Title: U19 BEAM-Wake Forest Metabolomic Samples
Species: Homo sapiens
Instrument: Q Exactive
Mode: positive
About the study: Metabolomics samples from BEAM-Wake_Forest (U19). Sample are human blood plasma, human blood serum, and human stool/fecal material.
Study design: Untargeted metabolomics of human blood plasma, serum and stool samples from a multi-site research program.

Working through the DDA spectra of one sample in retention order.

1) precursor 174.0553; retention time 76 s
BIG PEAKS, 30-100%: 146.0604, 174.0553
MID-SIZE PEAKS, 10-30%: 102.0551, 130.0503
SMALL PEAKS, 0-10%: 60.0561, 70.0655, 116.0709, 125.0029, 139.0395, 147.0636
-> Ion C10H8NO2+, likely [M+H]+ of C10H7NO2; structure open.
Annotated peaks: 146.0604 C9H8NO+ (CO lost); 174.0553 precursor
Chance of each structure for C10H7NO2 [M+H]+: 2-quinolinecarboxylic acid, O=C(O)c1ccc2ccccc2n1 (32%); not listed (68%)

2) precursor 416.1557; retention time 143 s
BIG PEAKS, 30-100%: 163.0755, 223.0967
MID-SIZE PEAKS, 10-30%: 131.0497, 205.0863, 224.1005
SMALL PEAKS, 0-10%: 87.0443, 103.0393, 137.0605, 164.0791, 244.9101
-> Ion C18H26NO10+, likely [M+NH4]+ of C18H22O10; structure open.
Annotated peaks: 87.0443 C4H7O2+; 103.0393 C4H7O3+; 131.0497 C9H7O+; 137.0605 C8H9O2+; 163.0755 C10H11O2+; 205.0863 C12H13O3+; 223.0967 C12H15O4+ (C6H11NO6 lost)
Chance of each structure for C18H22O10 [M+NH4]+: COc1cc(CC2CCC(=O)O2)ccc1OC1OC(C(=O)O)C(O)C(O)C1O (25%); COc1ccc(CC2CCC(=O)O2)cc1OC1OC(C(=O)O)C(O)C(O)C1O (7%); not listed (68%)

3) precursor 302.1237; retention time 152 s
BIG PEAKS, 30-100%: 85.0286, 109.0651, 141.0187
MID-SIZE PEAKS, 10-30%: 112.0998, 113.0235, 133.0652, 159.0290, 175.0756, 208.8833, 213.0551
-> Composition C13H20NO7+; not identified further. Likely class: Organooxygen compounds.
Annotated peaks: 85.0286 C4H5O2+; 109.0651 C7H9O+ (C6H11NO6 lost); 113.0235 C5H5O3+ (C8H15NO4 lost); 133.0652 C9H9O+ (C4H11NO6 lost); 141.0187 C6H5O4+ (C7H15NO3 lost); 159.0290 C6H7O5+ (C7H13NO2 lost); 175.0756 C11H11O2+ (C2H9NO5 lost); 213.0551 C13H9O3+ (H11NO4 lost)

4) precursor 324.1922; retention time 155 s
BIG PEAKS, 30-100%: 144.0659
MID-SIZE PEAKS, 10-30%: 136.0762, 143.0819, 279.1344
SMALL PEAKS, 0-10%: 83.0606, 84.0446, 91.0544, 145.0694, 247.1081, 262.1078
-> Tentative composition C16H26N3O4+. Another ion of the same compound would help confirm this.
Annotated peaks: 84.0446 C4H6NO+; 91.0544 C7H7+; 136.0762 C8H10NO+ (C8H16N2O3 lost); 143.0819 C6H11N2O2+ (C10H15NO2 lost); 144.0659 C6H10NO3+ (C10H16N2O lost); 247.1081 C13H15N2O3+ (C3H11NO lost); 279.1344 C14H19N2O4+ (C2H7N lost)

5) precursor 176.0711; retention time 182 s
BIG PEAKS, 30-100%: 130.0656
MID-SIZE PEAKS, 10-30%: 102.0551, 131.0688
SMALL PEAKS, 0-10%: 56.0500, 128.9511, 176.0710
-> Ion C10H10NO2+, likely [M+H]+ of C10H9NO2; structure open.
Annotated peaks: 56.0500 C3H6N+ (C7H4O2 lost); 130.0656 C9H8N+ (CH2O2 lost); 176.0710 precursor
Chance of each structure for C10H9NO2 [M+H]+: Indole-3-acetic acid, O=C(O)Cc1c[nH]c2ccccc12 (29%); not listed (71%)

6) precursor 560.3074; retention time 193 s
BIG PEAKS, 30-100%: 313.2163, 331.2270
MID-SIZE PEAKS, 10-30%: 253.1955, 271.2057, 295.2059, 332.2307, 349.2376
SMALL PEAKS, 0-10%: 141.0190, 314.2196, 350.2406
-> Ion C27H46NO11+, likely [M+NH4]+ of C27H42O11; structure open. Likely class: Steroids and steroid derivatives.
Annotated peaks: 141.0190 C6H5O4+; 253.1955 C19H25+; 271.2057 C19H27O+; 295.2059 C21H27O+; 331.2270 C21H31O3+; 349.2376 C21H33O4+
Chance of each structure for C27H42O11 [M+NH4]+: Cortolone-3-glucuronide, CC12CC(OC3OC(C(=O)O)C(O)C(O)C3O)CCC1CCC1C2C(=O)CC2(C)C1CCC2(O)C(O)CO (44%); CC12CCC(OC3OC(C(=O)O)C(O)C(O)C3O)CC1CCC1C2C(=O)CC2(C)C1CCC2(O)C(O)CO (18%); not listed (38%)

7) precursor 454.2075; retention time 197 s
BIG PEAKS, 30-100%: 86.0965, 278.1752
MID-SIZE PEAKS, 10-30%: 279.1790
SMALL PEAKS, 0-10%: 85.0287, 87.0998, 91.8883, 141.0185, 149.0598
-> Ion C22H32NO9+, likely [M+H]+ of C22H31NO9; structure open. Likely class: Organooxygen compounds.
Annotated peaks: 86.0965 C5H12N+; 278.1752 C16H24NO3+ (C6H8O6 lost)
Chance of each structure for C22H31NO9 [M+H]+: O=C(O)C1OC(Oc2cc(CCCCC(=O)N3CCCCC3)ccc2O)C(O)C(O)C1O (in silico) (12%); O=C(O)C1OC(Oc2ccc(CCCCC(=O)N3CCCCC3)cc2O)C(O)C(O)C1O (in silico) (10%); not listed (78%)

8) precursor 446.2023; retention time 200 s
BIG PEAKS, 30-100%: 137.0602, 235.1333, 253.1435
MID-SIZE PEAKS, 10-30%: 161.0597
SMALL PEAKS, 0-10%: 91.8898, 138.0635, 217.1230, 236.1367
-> Ion C20H32NO10+, likely [M+NH4]+ of C20H28O10; structure open.
Annotated peaks: 137.0602 C8H9O2+; 161.0597 C10H9O2+; 217.1230 C14H17O2+; 235.1333 C14H19O3+; 253.1435 C14H21O4+ (C6H11NO6 lost)

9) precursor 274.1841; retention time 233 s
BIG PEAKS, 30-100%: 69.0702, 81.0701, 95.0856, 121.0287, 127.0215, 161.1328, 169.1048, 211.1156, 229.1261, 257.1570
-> Composition C14H28NO2S+; not identified further.
Annotated peaks: 69.0702 C5H9+; 81.0701 C6H9+ (C8H19NO2S lost); 95.0856 C7H11+ (C7H17NO2S lost); 127.0215 C6H7OS+ (C8H21NO lost); 161.1328 C12H17+ (C2H11NO2S lost); 169.1048 C10H17S+ (C4H11NO2 lost); 211.1156 C12H19OS+ (C2H9NO lost); 229.1261 C12H21O2S+ (C2H7N lost); 257.1570 C14H25O2S+ (NH3 lost)

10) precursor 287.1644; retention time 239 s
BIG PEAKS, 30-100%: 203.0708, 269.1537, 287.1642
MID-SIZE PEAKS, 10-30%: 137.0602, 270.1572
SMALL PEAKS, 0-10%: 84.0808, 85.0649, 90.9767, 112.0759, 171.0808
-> Ion C18H23O3+, likely [M+H]+ of C18H22O3; structure open.
Annotated peaks: 137.0602 C8H9O2+ (C10H14O lost); 171.0808 C12H11O+ (C6H12O2 lost); 203.0708 C12H11O3+ (C6H12 lost); 269.1537 C18H21O2+ (H2O lost); 287.1642 precursor
Chance of each structure for C18H22O3 [M+H]+: 4-hydroxyestrone, CC12CCC3c4ccc(O)c(O)c4CCC3C1CCC2=O (11%); 15alpha-hydroxyestrone, CC12CCC3c4ccc(O)cc4CCC3C1C(O)CC2=O (6%); Estrolactone, CC12CCC3c4ccc(O)cc4CCC3C1CCC(=O)O2 (4%); not listed (79%)

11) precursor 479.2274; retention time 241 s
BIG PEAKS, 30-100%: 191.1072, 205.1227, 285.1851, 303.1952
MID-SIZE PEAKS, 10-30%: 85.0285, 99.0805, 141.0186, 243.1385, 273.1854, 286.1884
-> Composition C25H35O9+; not identified further.
Annotated peaks: 85.0285 C4H5O2+; 99.0805 C6H11O+; 141.0186 C6H5O4+; 191.1072 C12H15O2+; 205.1227 C13H17O2+; 243.1385 C16H19O2+; 273.1854 C18H25O2+; 285.1851 C19H25O2+ (C6H10O7 lost); 303.1952 C19H27O3+ (C6H8O6 lost)

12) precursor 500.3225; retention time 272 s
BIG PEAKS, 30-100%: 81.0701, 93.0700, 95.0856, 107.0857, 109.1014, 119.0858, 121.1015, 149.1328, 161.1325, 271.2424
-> Ion C26H46NO8+, likely [M+NH4]+ of C26H42O8; structure open.
Annotated peaks: 81.0701 C6H9+; 93.0700 C7H9+; 95.0856 C7H11+; 107.0857 C8H11+; 109.1014 C8H13+; 119.0858 C9H11+; 121.1015 C9H13+; 149.1328 C11H17+; 161.1325 C12H17+; 271.2424 C20H31+

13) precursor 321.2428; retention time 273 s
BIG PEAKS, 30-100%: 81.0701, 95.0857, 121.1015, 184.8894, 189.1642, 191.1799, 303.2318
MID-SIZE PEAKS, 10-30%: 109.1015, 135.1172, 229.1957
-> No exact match. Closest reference: Sclareolide, CC1(C)CCCC2(C)C1CCC1(C)OC(=O)CC12 ([M+H]+ 251.2006), shifted by +70.0419 (+C4H6O). Formula C20H32O3, [M+H]+. Treat the relationship as a lead only.
Annotated peaks: 81.0701 C6H9+; 95.0857 C7H11+; 109.1015 C8H13+; 121.1015 C9H13+; 135.1172 C10H15+ (C10H18O3 lost); 189.1642 C14H21+ (C6H12O3 lost); 191.1799 C14H23+ (C6H10O3 lost); 303.2318 C20H31O2+ (H2O lost)

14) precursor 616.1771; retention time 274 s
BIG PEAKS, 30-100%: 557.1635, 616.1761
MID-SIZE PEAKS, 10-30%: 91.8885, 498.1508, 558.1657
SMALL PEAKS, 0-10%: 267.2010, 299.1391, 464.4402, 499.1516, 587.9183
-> Unknown.

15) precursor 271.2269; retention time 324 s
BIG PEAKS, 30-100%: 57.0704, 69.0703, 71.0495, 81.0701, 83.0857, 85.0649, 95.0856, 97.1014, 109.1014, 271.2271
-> Composition C16H31O3+; not identified further.
Annotated peaks: 57.0704 C4H9+; 69.0703 C5H9+; 71.0495 C4H7O+; 81.0701 C6H9+ (C10H22O3 lost); 83.0857 C6H11+ (C10H20O3 lost); 85.0649 C5H9O+ (C11H22O2 lost); 95.0856 C7H11+ (C9H20O3 lost); 97.1014 C7H13+ (C9H18O3 lost); 109.1014 C8H13+ (C8H18O3 lost); 271.2271 precursor

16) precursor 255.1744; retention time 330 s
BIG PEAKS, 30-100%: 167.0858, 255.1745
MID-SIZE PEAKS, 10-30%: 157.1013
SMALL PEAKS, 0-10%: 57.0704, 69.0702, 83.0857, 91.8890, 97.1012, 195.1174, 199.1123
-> Composition C18H23O+; not identified further.
Annotated peaks: 57.0704 C4H9+ (C14H14O lost); 69.0702 C5H9+ (C13H14O lost); 83.0857 C6H11+ (C12H12O lost); 97.1012 C7H13+ (C11H10O lost); 157.1013 C12H13+ (C6H10O lost); 167.0858 C13H11+ (C5H12O lost); 195.1174 C15H15+ (C3H8O lost); 199.1123 C14H15O+ (C4H8 lost); 255.1745 precursor

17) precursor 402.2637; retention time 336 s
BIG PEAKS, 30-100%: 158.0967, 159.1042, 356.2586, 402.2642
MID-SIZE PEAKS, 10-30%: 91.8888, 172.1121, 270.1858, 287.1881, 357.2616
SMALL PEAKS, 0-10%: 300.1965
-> Ion C24H36NO4+, likely [M+H]+ of C24H35NO4; structure open.
Annotated peaks: 158.0967 C11H12N+; 159.1042 C11H13N+•; 172.1121 C12H14N+; 270.1858 C18H24NO+ (C6H12O3 lost); 287.1881 C18H25NO2+•; 300.1965 C19H26NO2+ (C5H10O2 lost); 356.2586 C23H34NO2+ (CH2O2 lost); 402.2642 precursor

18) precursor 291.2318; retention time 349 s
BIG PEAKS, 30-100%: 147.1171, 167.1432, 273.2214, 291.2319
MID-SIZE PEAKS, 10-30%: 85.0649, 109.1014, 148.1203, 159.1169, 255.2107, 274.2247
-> Composition C19H31O2+; not identified further.
Annotated peaks: 85.0649 C5H9O+; 109.1014 C8H13+ (C11H18O2 lost); 147.1171 C11H15+ (C8H16O2 lost); 159.1169 C12H15+ (C7H16O2 lost); 167.1432 C11H19O+ (C8H12O lost); 255.2107 C19H27+ (2 H2O lost); 273.2214 C19H29O+ (H2O lost); 291.2319 precursor

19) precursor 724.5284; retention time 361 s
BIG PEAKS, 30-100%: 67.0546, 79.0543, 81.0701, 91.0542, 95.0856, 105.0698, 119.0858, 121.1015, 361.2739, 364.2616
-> Composition C41H75NO7P+; not identified further. Likely class: Glycerophospholipids.
Annotated peaks: 67.0546 C5H7+; 79.0543 C6H7+; 81.0701 C6H9+; 91.0542 C7H7+; 95.0856 C7H11+; 105.0698 C8H9+; 119.0858 C9H11+; 121.1015 C9H13+; 361.2739 C23H37O3+; 364.2616 C18H39NO4P+

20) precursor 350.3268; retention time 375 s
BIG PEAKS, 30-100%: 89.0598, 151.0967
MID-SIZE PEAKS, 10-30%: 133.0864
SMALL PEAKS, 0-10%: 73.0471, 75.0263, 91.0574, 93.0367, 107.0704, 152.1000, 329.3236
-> Ion C19H44NO4+, likely [M+NH4]+ of C19H40O4; structure open. Likely class: Organooxygen compounds.
Annotated peaks: 107.0704 C4H11O3+; 151.0967 C6H15O4+ (C13H29N lost)
Chance of each structure for C19H40O4 [M+NH4]+: 2-[2-(2-tridecoxyethoxy)ethoxy]ethanol, CCCCCCCCCCCCCOCCOCCOCCO (50%); 2-[2-(2-tridecan-2-yloxyethoxy)ethoxy]ethanol, CCCCCCCCCCCC(C)OCCOCCOCCO (9%); not listed (41%)
